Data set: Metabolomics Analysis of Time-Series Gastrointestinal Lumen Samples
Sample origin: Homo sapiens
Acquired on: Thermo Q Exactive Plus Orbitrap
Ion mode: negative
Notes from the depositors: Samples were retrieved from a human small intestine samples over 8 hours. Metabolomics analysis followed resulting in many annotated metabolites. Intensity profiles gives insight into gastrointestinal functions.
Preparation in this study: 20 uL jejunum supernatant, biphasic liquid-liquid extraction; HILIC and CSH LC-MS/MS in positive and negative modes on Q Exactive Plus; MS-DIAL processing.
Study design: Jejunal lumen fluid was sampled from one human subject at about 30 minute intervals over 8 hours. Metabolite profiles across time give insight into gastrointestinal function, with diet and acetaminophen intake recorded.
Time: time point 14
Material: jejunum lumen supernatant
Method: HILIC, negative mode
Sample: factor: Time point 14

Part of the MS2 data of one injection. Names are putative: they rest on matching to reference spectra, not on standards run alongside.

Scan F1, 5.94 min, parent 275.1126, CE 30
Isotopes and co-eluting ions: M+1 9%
> 20 %: m/z 93.0330 [C6H5O-],101.0592 [C5H9O2-],127.0497,173.0439 [C7H9O5-],275.1093 [C12H19O7- precursor]
5–20 %: m/z 87.0072 [C3H3O3-],111.0437 [C6H7O2-]
≤ 5 %: m/z 109.0389,147.0438 [C9H7O2-]
Call: The ion is C12H19O7-. Estimated probability 0.99.

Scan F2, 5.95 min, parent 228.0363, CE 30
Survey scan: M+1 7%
> 20 %: m/z 97.0027 [C3HN2O2-],114.0292 [C3H4N3O2-],140.0086 [C4H2N3O3- loss of C2H4N2O2],142.0242 [C4H4N3O3- loss of C2H2N2O2],185.0306 [C5H5N4O4- loss of HNCO]
5–20 %: m/z 99.0183 [C3H3N2O2-],197.9194,197.9409
≤ 5 %: m/z 156.0112
Call: Tentative composition C6H6N5O5-. Estimated probability 0.71.

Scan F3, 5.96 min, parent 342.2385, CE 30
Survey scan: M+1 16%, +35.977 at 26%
> 20 %: m/z 116.0701 [C5H10NO2-],298.2495,342.2384 [C17H32N3O4- precursor]
5–20 %: m/z 130.0849,185.1646 [C10H21N2O-],225.1597 [C12H21N2O2-]
≤ 5 %: m/z 304.2135
Call: Ion C17H32N3O4-, likely [M-H]- of C17H33N3O4; structure open. Estimated probability 0.99.

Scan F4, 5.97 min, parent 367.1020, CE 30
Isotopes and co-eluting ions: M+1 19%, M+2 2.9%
> 20 %: m/z 134.0357 [C8H6O2-•],191.0547 [C7H11O6- quinate],193.0492 [C10H9O4- (*OC(=O)C=Cc1ccc(O)c(OC)c1)]
5–20 %: m/z 149.0592 [C9H9O2- (*C=Cc1ccc(O)c(OC)c1)],173.0440 [C7H9O5- (*C1CC(O)(C(=O)O)CC(O)C1O)],367.1021 [C17H19O9- precursor]
Call: 3-O-Feruloylquinic acid, C17H20O9, [M-H]-, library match (level 2). SMILES COc1cc(C=CC(=O)OC2CC(O)(C(=O)O)CC(O)C2O)ccc1O

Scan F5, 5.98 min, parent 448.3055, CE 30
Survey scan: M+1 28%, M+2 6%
> 20 %: m/z 74.0231 [C2H4NO2-],448.3049 [C26H42NO5- precursor]
Call: The ion is C26H42NO5-. Estimated probability 1.00.

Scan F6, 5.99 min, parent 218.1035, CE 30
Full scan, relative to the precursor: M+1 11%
> 20 %: m/z 160.0612 [C7H6N5- loss of C3H6O]
5–20 %: m/z 133.0505 [C6H5N4- loss of C4H7NO],134.0452 [C5H4N5- loss of C5H8O],218.1036 [C10H12N5O- precursor]
≤ 5 %: m/z 198.9111
Call: Ion C10H12N5O-, likely [M-H]- of C10H13N5O; structure open. Estimated probability 0.97.

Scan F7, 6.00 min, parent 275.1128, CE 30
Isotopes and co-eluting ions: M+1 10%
> 20 %: m/z 93.0328 [C6H5O-],101.0591 [C5H9O2-],173.0440 [C7H9O5-],275.1118 [C12H19O7- precursor]
5–20 %: m/z 87.0074 [C3H3O3-],111.0439 [C6H7O2-],199.9976
≤ 5 %: m/z 127.0500,191.0552 [C7H11O6- loss of C5H8O]
Call: The ion is C12H19O7-. Estimated probability 1.00.

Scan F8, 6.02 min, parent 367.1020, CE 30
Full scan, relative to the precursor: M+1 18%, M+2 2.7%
> 20 %: m/z 134.0357 [C8H6O2-•],173.0440 [C7H9O5- (*C1CC(O)(C(=O)O)CC(O)C1O)],191.0547 [C7H11O6- quinate],193.0492 [C10H9O4- (*OC(=O)C=Cc1ccc(O)c(OC)c1)]
5–20 %: m/z 93.0330 [C6H5O-],149.0593 [C9H9O2- (*C=Cc1ccc(O)c(OC)c1)],367.1020 [C17H19O9- precursor]
Call: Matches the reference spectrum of 3-O-Feruloylquinic acid. Formula C17H20O9, ion [M-H]-, structure COc1cc(C=CC(=O)OC2CC(O)(C(=O)O)CC(O)C2O)ccc1O. Regioisomers cannot be ruled out by MS2.
